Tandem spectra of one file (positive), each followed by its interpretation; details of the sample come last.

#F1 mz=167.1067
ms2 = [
    (70.066,6),
    (71.050,8,"C4H7O+ (C6H8O lost)"),
    (79.055,8,"C6H7+ (C4H8O2 lost)"),
    (81.070,50,"C6H9+ (C4H6O2 lost)"),
    (83.050,3),
    (83.086,3),
    (85.029,4,"C4H5O2+ (C6H10 lost)"),
    (85.065,12,"C5H9O+ (C5H6O lost)"),
    (91.055,6,"C7H7+ (C3H8O2 lost)"),
    (93.070,12,"C7H9+ (C3H6O2 lost)"),
    (95.050,5,"C6H7O+ (C4H8O lost)"),
    (95.086,100,"C7H11+ (C3H4O2 lost)"),
    (97.065,6,"C6H9O+ (C4H6O lost)"),
    (98.060,3),
    (99.044,5,"C5H7O2+ (C5H8 lost)"),
    (99.081,4),
    (105.070,11,"C8H9+ (C2H6O2 lost)"),
    (107.086,12,"C8H11+ (C2H4O2 lost)"),
    (109.065,20,"C7H9O+ (C3H6O lost)"),
    (109.101,37,"C8H13+ (C2H2O2 lost)"),
    (111.044,4,"C6H7O2+ (C4H8 lost)"),
    (111.081,3),
    (113.060,6,"C6H9O2+ (C4H6 lost)"),
    (113.096,3),
    (123.081,39,"C8H11O+ (C2H4O lost)"),
    (123.117,40,"C9H15+ (CO2 lost)"),
    (125.096,4,"C8H13O+ (C2H2O lost)"),
    (127.058,3),
    (133.101,15),
    (141.070,3),
    (141.091,7,"C8H13O2+ (C2H2 lost)"),
    (141.127,4),
    (151.058,5),
    (151.075,5,"C9H11O2+ (CH4 lost)"),
    (151.112,14),
    (154.062,4)
]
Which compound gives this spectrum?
C10H15O2+; most likely C10H14O2 as [M+H]+. No structure assigned. Estimated probability 0.74. Retention time: 9.2 min.

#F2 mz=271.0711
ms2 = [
    (70.066,2),
    (81.070,3),
    (86.097,4),
    (91.055,3),
    (93.070,3),
    (95.086,2),
    (99.056,2),
    (105.070,4),
    (107.086,3),
    (109.101,4),
    (111.056,3),
    (133.101,4),
    (136.120,2),
    (151.112,2),
    (155.045,4,"C6H7N2O3+"),
    (182.060,3),
    (183.055,3),
    (184.063,4),
    (185.071,4),
    (197.071,65,"C12H9N2O+ (C2H2O3 lost)"),
    (199.086,11,"C12H11N2O+ (C2O3 lost)"),
    (201.139,4),
    (207.092,3),
    (209.071,20,"C13H9N2O+ (CH2O3 lost)"),
    (210.149,3),
    (211.087,7),
    (225.066,50,"C13H9N2O2+ (CH2O2 lost)"),
    (227.081,13,"C13H11N2O2+ (CO2 lost)"),
    (235.086,6),
    (253.061,100,"C14H9N2O3+ (H2O lost)"),
    (253.097,21),
    (271.071,33,"C14H11N2O4+ (precursor)")
]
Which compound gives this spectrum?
C14H11N2O4+; most likely C14H10N2O4 as [M+H]+. No structure assigned. Estimated probability 0.85. Retention time: 9.2 min.

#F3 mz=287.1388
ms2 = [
    (70.066,3),
    (72.081,7,"C4H10N+"),
    (79.055,3),
    (81.070,3),
    (83.061,8,"C4H7N2+"),
    (84.045,4),
    (86.097,7,"C5H12N+"),
    (91.055,6,"C7H7+"),
    (93.070,11,"C7H9+"),
    (95.050,3),
    (95.086,3),
    (98.060,3),
    (103.055,4,"C8H7+"),
    (105.070,3),
    (107.049,8,"C7H7O+"),
    (107.086,2),
    (118.086,2),
    (121.065,100,"C8H9O+"),
    (125.071,13,"C6H9N2O+"),
    (130.065,2),
    (138.037,3),
    (163.087,3),
    (184.076,6,"C12H10NO+"),
    (203.118,18,"C12H15N2O+ (C4H4O2 lost)"),
    (204.102,11,"C12H14NO2+ (C4H5NO lost)"),
    (226.217,3),
    (227.117,2),
    (228.102,3),
    (241.133,3),
    (241.236,3),
    (245.128,99,"C14H17N2O2+ (C2H2O lost)"),
    (259.074,4),
    (269.128,10,"C16H17N2O2+ (H2O lost)"),
    (269.155,2),
    (269.303,6),
    (287.139,28,"C16H19N2O3+ (precursor)")
]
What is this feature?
Ion formula C16H19N2O3+; adduct and structure open. Estimated probability 0.98. Retention time: 9.3 min.

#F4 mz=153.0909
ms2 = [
    (71.013,9,"C3H3O2+ (C6H10 lost)"),
    (71.050,26,"C4H7O+ (C5H6O lost)"),
    (71.086,31,"C5H11+ (C4H2O2 lost)"),
    (72.938,6),
    (79.055,9,"C6H7+ (C3H6O2 lost)"),
    (81.034,8,"C5H5O+ (C4H8O lost)"),
    (81.070,27,"C6H9+ (C3H4O2 lost)"),
    (83.050,4,"C5H7O+ (C4H6O lost)"),
    (85.029,26,"C4H5O2+ (C5H8 lost)"),
    (85.040,10),
    (85.065,8,"C5H9O+ (C4H4O lost)"),
    (90.948,3),
    (91.055,14,"C7H7+ (C2H6O2 lost)"),
    (93.070,27,"C7H9+ (C2H4O2 lost)"),
    (94.074,3),
    (95.050,18,"C6H7O+ (C3H6O lost)"),
    (95.086,100,"C7H11+ (C2H2O2 lost)"),
    (96.089,3),
    (97.065,4,"C6H9O+ (C3H4O lost)"),
    (98.985,23),
    (99.044,9,"C5H7O2+ (C4H6 lost)"),
    (99.081,19,"C6H11O+ (C3H2O lost)"),
    (107.086,28,"C8H11+ (CH2O2 lost)"),
    (108.089,7),
    (109.065,9,"C7H9O+ (C2H4O lost)"),
    (109.093,20),
    (109.101,62,"C8H13+ (CO2 lost)"),
    (110.105,7),
    (111.081,6,"C7H11O+ (C2H2O lost)"),
    (113.060,6,"C6H9O2+ (C3H4 lost)"),
    (113.964,7),
    (119.086,10),
    (127.112,15),
    (131.974,6),
    (137.060,3),
    (137.096,14)
]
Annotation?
Ion formula C9H13O2+; adduct and structure open. Estimated probability 0.98. Retention time: 9.3 min.

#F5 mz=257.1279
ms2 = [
    (82.066,29,"C5H8N+"),
    (84.081,50,"C5H10N+"),
    (86.097,3),
    (91.055,29,"C7H7+"),
    (98.060,2),
    (122.084,2),
    (128.071,3),
    (137.071,5,"C7H9N2O+"),
    (138.079,21,"C7H10N2O+•"),
    (143.081,5,"C6H11N2O2+"),
    (144.066,7),
    (144.085,4),
    (146.060,21,"C9H8NO+"),
    (165.066,2),
    (166.074,14,"C8H10N2O2+•"),
    (172.112,7,"C12H14N+ (C3H3NO2 lost)"),
    (174.128,7,"C12H16N+ (C3HNO2 lost)"),
    (184.112,5,"C13H14N+ (C2H3NO2 lost)"),
    (201.138,34,"C13H17N2+ (C2O2 lost)"),
    (211.123,3),
    (211.144,2),
    (212.107,6,"C14H14NO+ (CH3NO lost)"),
    (212.147,14),
    (229.133,87,"C14H17N2O+ (CO lost)"),
    (239.183,4),
    (257.128,100,"C15H17N2O2+ (precursor)")
]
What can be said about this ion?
Ion formula C15H17N2O2+; adduct and structure open. Estimated probability 0.99. Retention time: 9.3 min.

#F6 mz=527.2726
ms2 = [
    (70.066,21,"C4H8N+"),
    (72.081,8,"C4H10N+"),
    (81.071,11,"C6H9+"),
    (84.081,8,"C5H10N+"),
    (86.097,16,"C5H12N+"),
    (91.055,7,"C7H7+"),
    (93.070,8,"C7H9+"),
    (97.077,15,"C5H9N2+"),
    (105.070,8,"C8H9+"),
    (107.086,8,"C8H11+"),
    (119.086,7,"C9H11+"),
    (120.081,11,"C8H10N+"),
    (122.060,21,"C7H8NO+"),
    (131.081,8,"C5H11N2O2+"),
    (134.097,100,"C9H12N+"),
    (139.087,45,"C7H11N2O+"),
    (140.071,10,"C7H10NO2+"),
    (159.078,9),
    (164.071,17,"C9H10NO2+"),
    (177.102,7,"C10H13N2O+"),
    (181.098,11,"C9H13N2O2+"),
    (183.077,31,"C8H11N2O3+"),
    (193.098,7,"C10H13N2O2+"),
    (205.098,7,"C11H13N2O2+"),
    (225.015,13,"C8H5N2O6+"),
    (246.123,8),
    (274.118,8),
    (324.170,15),
    (352.165,13),
    (421.187,13),
    (455.233,9,"C29H31N2O3+ (H8O4 lost)"),
    (464.229,10),
    (473.244,23,"C29H33N2O4+ (3 H2O lost)"),
    (491.254,40,"C29H35N2O5+ (2 H2O lost)"),
    (509.264,31,"C29H37N2O6+ (H2O lost)"),
    (527.265,15)
]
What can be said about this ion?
C29H39N2O7+; most likely C29H38N2O7 as [M+H]+. No structure assigned. Estimated probability 0.93. Retention time: 9.4 min.

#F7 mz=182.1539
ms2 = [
    (70.066,10,"C4H8N+"),
    (71.086,5,"C5H11+"),
    (72.081,10,"C4H10N+"),
    (79.055,7,"C6H7+"),
    (81.070,63,"C6H9+"),
    (83.050,5,"C5H7O+ (C6H13N lost)"),
    (83.086,15,"C6H11+ (C5H9NO lost)"),
    (84.081,16,"C5H10N+ (C6H10O lost)"),
    (86.060,4,"C4H8NO+ (C7H12 lost)"),
    (91.055,4),
    (93.070,9,"C7H9+ (C4H11NO lost)"),
    (95.049,5,"C6H7O+ (C5H13N lost)"),
    (95.086,39,"C7H11+ (C4H9NO lost)"),
    (97.065,18,"C6H9O+ (C5H11N lost)"),
    (98.060,25,"C5H8NO+ (C6H12 lost)"),
    (98.097,4,"C6H12N+ (C5H8O lost)"),
    (100.076,25,"C5H10NO+ (C6H10 lost)"),
    (105.070,17,"C8H9+ (C3H11NO lost)"),
    (107.086,40,"C8H11+ (C3H9NO lost)"),
    (109.065,14,"C7H9O+ (C4H11N lost)"),
    (109.101,20,"C8H13+ (C3H7NO lost)"),
    (111.081,3),
    (112.076,10,"C6H10NO+ (C5H10 lost)"),
    (114.092,86,"C6H12NO+ (C5H8 lost)"),
    (119.086,12,"C9H11+ (C2H9NO lost)"),
    (121.101,27,"C9H13+ (C2H7NO lost)"),
    (123.081,15,"C8H11O+ (C3H9N lost)"),
    (123.117,100,"C9H15+ (C2H5NO lost)"),
    (126.091,18,"C7H12NO+ (C4H8 lost)"),
    (137.132,21,"C10H17+ (CH3NO lost)"),
    (140.107,7,"C8H14NO+ (C3H6 lost)"),
    (140.143,3),
    (147.117,45,"C11H15+ (H2O + NH3 lost)"),
    (164.143,4,"C11H18N+ (H2O lost)"),
    (165.127,37,"C11H17O+ (NH3 lost)"),
    (182.154,40,"C11H20NO+ (precursor)")
]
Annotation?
Ion formula C11H20NO+; adduct and structure open. Estimated probability 0.99. Retention time: 9.4 min.

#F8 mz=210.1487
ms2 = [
    (79.055,5,"C6H7+"),
    (81.070,23,"C6H9+"),
    (83.013,30,"C4H3O2+"),
    (83.086,6,"C6H11+"),
    (84.081,3),
    (85.029,10,"C4H5O2+"),
    (91.055,4,"C7H7+"),
    (93.070,12,"C7H9+"),
    (95.086,24,"C7H11+"),
    (98.060,4,"C5H8NO+"),
    (100.040,65,"C4H6NO2+"),
    (100.076,5,"C5H10NO+"),
    (105.070,11,"C8H9+"),
    (107.086,38,"C8H11+"),
    (109.065,6,"C7H9O+"),
    (109.101,83,"C8H13+"),
    (112.076,3),
    (114.092,19,"C6H12NO+ (C6H8O lost)"),
    (119.086,12,"C9H11+ (C3H9NO2 lost)"),
    (121.101,15,"C9H13+ (C3H7NO2 lost)"),
    (123.081,7,"C8H11O+ (C4H9NO lost)"),
    (123.117,19,"C9H15+ (C3H5NO2 lost)"),
    (126.092,4,"C7H12NO+ (C5H8O lost)"),
    (126.128,4,"C8H16N+ (C4H4O2 lost)"),
    (137.096,4,"C9H13O+ (C3H7NO lost)"),
    (137.132,34,"C10H17+ (C2H3NO2 lost)"),
    (147.117,34,"C11H15+ (CH5NO2 lost)"),
    (149.096,4,"C10H13O+ (C2H7NO lost)"),
    (157.101,6,"C12H13+ (2 H2O + NH3 lost)"),
    (164.143,17,"C11H18N+ (CH2O2 lost)"),
    (165.127,34,"C11H17O+ (CH3NO lost)"),
    (175.112,15,"C12H15O+ (H2O + NH3 lost)"),
    (182.154,48,"C11H20NO+ (CO lost)"),
    (192.138,8,"C12H18NO+ (H2O lost)"),
    (193.122,87,"C12H17O2+ (NH3 lost)"),
    (210.149,100,"C12H20NO2+ (precursor)")
]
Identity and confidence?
Ion formula C12H20NO2+; adduct and structure open. Estimated probability 0.93. Retention time: 9.4 min.

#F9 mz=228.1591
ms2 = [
    (79.055,6,"C6H7+"),
    (81.070,25,"C6H9+"),
    (83.013,19,"C4H3O2+"),
    (83.086,7,"C6H11+"),
    (84.081,6,"C5H10N+"),
    (93.070,16,"C7H9+"),
    (95.050,6,"C6H7O+"),
    (95.086,23,"C7H11+"),
    (97.065,11,"C6H9O+"),
    (98.060,9,"C5H8NO+"),
    (99.044,16,"C5H7O2+"),
    (100.040,59,"C4H6NO2+"),
    (100.076,12,"C5H10NO+"),
    (105.070,18,"C8H9+"),
    (107.086,52,"C8H11+"),
    (109.065,9,"C7H9O+"),
    (109.101,42,"C8H13+"),
    (112.076,8,"C6H10NO+"),
    (114.092,65,"C6H12NO+"),
    (119.086,15,"C9H11+"),
    (121.101,29,"C9H13+"),
    (123.081,11,"C8H11O+"),
    (123.117,64,"C9H15+"),
    (126.091,8,"C7H12NO+"),
    (137.096,5,"C9H13O+ (C3H9NO2 lost)"),
    (137.132,22,"C10H17+ (C2H5NO3 lost)"),
    (147.117,65,"C11H15+ (CH7NO3 lost)"),
    (149.096,8,"C10H13O+ (C2H9NO2 lost)"),
    (164.143,42,"C11H18N+ (CH2O2 + H2O lost)"),
    (165.127,90,"C11H17O+ (CH5NO2 lost)"),
    (175.112,14,"C12H15O+ (2 H2O + NH3 lost)"),
    (182.154,100,"C11H20NO+ (CH2O2 lost)"),
    (183.138,17,"C11H19O2+ (CH3NO lost)"),
    (193.122,51,"C12H17O2+ (H2O + NH3 lost)"),
    (210.149,14,"C12H20NO2+ (H2O lost)"),
    (211.133,15,"C12H19O3+ (NH3 lost)")
]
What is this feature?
Ion formula C12H22NO3+; adduct and structure open. Estimated probability 1.00. Retention time: 9.4 min.

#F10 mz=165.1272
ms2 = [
    (71.050,2),
    (79.055,9,"C6H7+ (C5H10O lost)"),
    (81.070,40,"C6H9+ (C5H8O lost)"),
    (83.050,5,"C5H7O+ (C6H10 lost)"),
    (83.086,1),
    (85.065,1),
    (91.055,9,"C7H7+ (C4H10O lost)"),
    (93.070,17,"C7H9+ (C4H8O lost)"),
    (95.050,9,"C6H7O+ (C5H10 lost)"),
    (95.086,46,"C7H11+ (C4H6O lost)"),
    (97.065,4,"C6H9O+ (C5H8 lost)"),
    (105.070,29,"C8H9+ (C3H8O lost)"),
    (107.086,65,"C8H11+ (C3H6O lost)"),
    (108.089,3),
    (109.065,18,"C7H9O+ (C4H8 lost)"),
    (109.101,18,"C8H13+ (C3H4O lost)"),
    (110.105,10),
    (119.086,23,"C9H11+ (C2H6O lost)"),
    (121.101,50,"C9H13+ (C2H4O lost)"),
    (123.081,26,"C8H11O+ (C3H6 lost)"),
    (123.117,22,"C9H15+ (C2H2O lost)"),
    (137.096,18,"C9H13O+ (C2H4 lost)"),
    (137.132,9,"C10H17+ (CO lost)"),
    (141.091,3),
    (147.117,42,"C11H15+ (H2O lost)"),
    (148.120,2),
    (165.127,100,"C11H17O+ (precursor)")
]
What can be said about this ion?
Ion formula C11H17O+; adduct and structure open. Estimated probability 1.00. Co-elutes with F7, which gives this ion as a fragment: possibly formed in the source. Retention time: 9.4 min.

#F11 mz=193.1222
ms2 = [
    (79.055,27,"C6H7+"),
    (81.070,16,"C6H9+"),
    (83.013,8,"C4H3O2+"),
    (83.086,7,"C6H11+"),
    (85.029,9,"C4H5O2+"),
    (91.055,15,"C7H7+"),
    (93.070,52,"C7H9+"),
    (95.050,8,"C6H7O+ (C6H10O lost)"),
    (95.086,19,"C7H11+ (C5H6O2 lost)"),
    (105.070,46,"C8H9+ (C4H8O2 lost)"),
    (107.086,32,"C8H11+ (C4H6O2 lost)"),
    (109.065,11,"C7H9O+ (C5H8O lost)"),
    (109.101,11,"C8H13+ (C4H4O2 lost)"),
    (110.105,3),
    (111.044,3),
    (119.086,39,"C9H11+ (C3H6O2 lost)"),
    (121.101,38,"C9H13+ (C3H4O2 lost)"),
    (123.044,8,"C7H7O2+ (C5H10 lost)"),
    (123.081,14,"C8H11O+ (C4H6O lost)"),
    (123.117,5,"C9H15+ (C3H2O2 lost)"),
    (133.065,3),
    (133.101,15,"C10H13+ (C2H4O2 lost)"),
    (135.080,3),
    (137.060,7,"C8H9O2+ (C4H8 lost)"),
    (137.096,10,"C9H13O+ (C3H4O lost)"),
    (137.132,4),
    (142.078,4),
    (145.101,3),
    (147.117,100,"C11H15+ (CH2O2 lost)"),
    (149.096,6,"C10H13O+ (C2H4O lost)"),
    (151.075,5,"C9H11O2+ (C3H6 lost)"),
    (151.112,3),
    (157.101,9,"C12H13+ (2 H2O lost)"),
    (165.127,49,"C11H17O+ (CO lost)"),
    (175.112,25,"C12H15O+ (H2O lost)"),
    (193.122,39,"C12H17O2+ (precursor)")
]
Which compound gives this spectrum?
Ion formula C12H17O2+; adduct and structure open. Estimated probability 1.00. May be an in-source fragment of F8. Retention time: 9.4 min.

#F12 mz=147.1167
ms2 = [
    (79.055,3),
    (91.055,16,"C7H7+ (C4H8 lost)"),
    (93.070,2),
    (105.070,64,"C8H9+ (C3H6 lost)"),
    (107.086,3),
    (117.070,3),
    (119.086,84,"C9H11+ (C2H4 lost)"),
    (132.093,2),
    (145.101,6),
    (147.117,100,"C11H15+ (precursor)")
]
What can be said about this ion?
Ion formula C11H15+; adduct and structure open. Estimated probability 1.00. May be an in-source fragment of F7. Retention time: 9.4 min.

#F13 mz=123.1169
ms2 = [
    (79.055,10,"C6H7+ (C3H8 lost)"),
    (81.070,100,"C6H9+ (C3H6 lost)"),
    (95.050,3),
    (95.086,19,"C7H11+ (C2H4 lost)"),
    (123.117,48,"C9H15+ (precursor)")
]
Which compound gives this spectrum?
Ion formula C9H15+; adduct and structure open. Estimated probability 1.00. Retention time: 9.5 min.

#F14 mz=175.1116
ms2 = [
    (79.055,4,"C6H7+ (C6H8O lost)"),
    (81.070,2),
    (83.050,2),
    (91.055,15,"C7H7+ (C5H8O lost)"),
    (93.070,7,"C7H9+ (C5H6O lost)"),
    (95.050,2),
    (103.055,1),
    (105.070,51,"C8H9+ (C4H6O lost)"),
    (107.086,6,"C8H11+ (C4H4O lost)"),
    (109.065,1),
    (115.055,1),
    (117.070,5,"C9H9+ (C3H6O lost)"),
    (119.049,3,"C8H7O+ (C4H8 lost)"),
    (119.086,66,"C9H11+ (C3H4O lost)"),
    (121.065,5,"C8H9O+ (C4H6 lost)"),
    (121.101,6,"C9H13+ (C3H2O lost)"),
    (129.070,6,"C10H9+ (C2H6O lost)"),
    (131.086,5,"C10H11+ (C2H4O lost)"),
    (133.065,6,"C9H9O+ (C3H6 lost)"),
    (133.076,3),
    (133.101,15,"C10H13+ (C2H2O lost)"),
    (141.070,2),
    (142.078,22,"C11H10+•"),
    (145.065,5,"C10H9O+ (C2H6 lost)"),
    (145.101,5,"C11H13+ (CH2O lost)"),
    (146.073,3),
    (147.081,8,"C10H11O+ (C2H4 lost)"),
    (147.117,51,"C11H15+ (CO lost)"),
    (157.101,34,"C12H13+ (H2O lost)"),
    (160.088,16,"C11H12O+•"),
    (175.111,100,"C12H15O+ (precursor)")
]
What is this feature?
Ion formula C12H15O+; adduct and structure open. Estimated probability 1.00. May be an in-source fragment of F11. Retention time: 9.5 min.

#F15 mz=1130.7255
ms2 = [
    (79.055,23,"C6H7+"),
    (81.034,19,"C5H5O+"),
    (81.070,49,"C6H9+"),
    (83.050,7,"C5H7O+"),
    (83.086,7,"C6H11+"),
    (87.080,10),
    (91.055,12,"C7H7+"),
    (93.070,29,"C7H9+"),
    (95.049,13,"C6H7O+"),
    (95.086,82,"C7H11+"),
    (98.097,9,"C6H12N+"),
    (100.087,18,"C4H10N3+"),
    (105.070,22,"C8H9+"),
    (107.049,6,"C7H7O+"),
    (107.086,41,"C8H11+"),
    (109.101,34,"C8H13+"),
    (117.070,8,"C9H9+"),
    (119.086,18,"C9H11+"),
    (121.065,6,"C8H9O+"),
    (121.101,18,"C9H13+"),
    (123.117,11,"C9H15+"),
    (128.118,11,"C6H14N3+"),
    (131.086,7,"C10H11+"),
    (133.101,12,"C10H13+"),
    (135.080,8,"C9H11O+"),
    (135.117,16,"C10H15+"),
    (142.134,7,"C7H16N3+"),
    (145.101,11,"C11H13+"),
    (147.117,7,"C11H15+"),
    (149.132,9,"C11H17+"),
    (159.117,7,"C12H15+"),
    (196.181,13,"C11H22N3+"),
    (224.212,7,"C13H26N3+"),
    (357.326,6,"C24H41N2+"),
    (374.353,100,"C24H44N3+"),
    (1130.740,18,"C58H104N3O18+ (precursor)")
]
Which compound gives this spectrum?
Ion formula C58H104N3O18+; adduct and structure open. Class: Macrolides and analogues. Estimated probability 0.98. Retention time: 9.5 min.

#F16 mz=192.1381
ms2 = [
    (79.055,3),
    (81.070,6,"C6H9+"),
    (91.055,4,"C7H7+"),
    (95.086,3),
    (105.070,10,"C8H9+ (C4H9NO lost)"),
    (107.086,28,"C8H11+ (C4H7NO lost)"),
    (108.081,4,"C7H10N+ (C5H8O lost)"),
    (109.101,100,"C8H13+ (C4H5NO lost)"),
    (119.086,11,"C9H11+ (C3H7NO lost)"),
    (121.101,2),
    (122.097,5,"C8H12N+ (C4H6O lost)"),
    (130.065,2),
    (132.044,4),
    (146.060,14),
    (147.117,15,"C11H15+ (CH3NO lost)"),
    (164.143,25,"C11H18N+ (CO lost)"),
    (174.037,2),
    (192.138,9,"C12H18NO+ (precursor)")
]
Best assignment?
C12H18NO+; most likely C12H17NO as [M+H]+. No structure assigned. Estimated probability 0.77. Retention time: 9.5 min.

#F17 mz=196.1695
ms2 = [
    (71.086,3),
    (81.070,20,"C6H9+"),
    (83.086,7,"C6H11+"),
    (84.081,14,"C5H10N+"),
    (86.060,3),
    (94.065,9,"C6H8N+"),
    (95.049,16,"C6H7O+"),
    (95.086,25,"C7H11+"),
    (97.101,10,"C7H13+ (C5H9NO lost)"),
    (109.065,3),
    (109.101,22,"C8H13+ (C4H9NO lost)"),
    (112.076,100,"C6H10NO+ (C6H12 lost)"),
    (113.084,7),
    (121.101,4,"C9H13+ (C3H9NO lost)"),
    (123.081,3),
    (123.117,87,"C9H15+ (C3H7NO lost)"),
    (126.091,5,"C7H12NO+ (C5H10 lost)"),
    (136.112,2),
    (140.107,3),
    (151.148,60,"C11H19+ (CH3NO lost)"),
    (161.132,4),
    (178.159,6,"C12H20N+ (H2O lost)"),
    (179.143,5,"C12H19O+ (NH3 lost)"),
    (196.169,82,"C12H22NO+ (precursor)")
]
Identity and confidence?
Ion formula C12H22NO+; adduct and structure open. Estimated probability 1.00. Retention time: 9.5 min.

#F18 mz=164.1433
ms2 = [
    (81.070,4),
    (91.055,3),
    (95.086,3),
    (105.070,9,"C8H9+ (C3H9N lost)"),
    (107.086,30,"C8H11+ (C3H7N lost)"),
    (108.081,5,"C7H10N+ (C4H8 lost)"),
    (109.101,97,"C8H13+ (C3H5N lost)"),
    (119.086,10,"C9H11+ (C2H7N lost)"),
    (121.101,2),
    (122.097,5,"C8H12N+ (C3H6 lost)"),
    (123.117,2),
    (136.112,2),
    (147.117,18,"C11H15+ (NH3 lost)"),
    (164.143,100,"C11H18N+ (precursor)")
]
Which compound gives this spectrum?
Ion formula C11H18N+; adduct and structure open. Estimated probability 0.99. Possibly an in-source product of F16. Retention time: 9.5 min.

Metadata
Instrument: Q Exactive
Preparation in this study: Agar plate cultures extracted with ethyl acetate, dried, redissolved in methanol; Vanquish UHPLC, C18 column, water/acetonitrile with formic acid gradient, Q Exactive Orbitrap, mixed polarity mode.
Run details: medium: modified maltose-yeast extract-malt extract agar; run type: medium control
Data set: Metabolomics of plant pathogen Streptomyces sp. 11-1-2
Tags: Streptomyces, Phytotoxin, Plant pathogen, metabolomics
Accession: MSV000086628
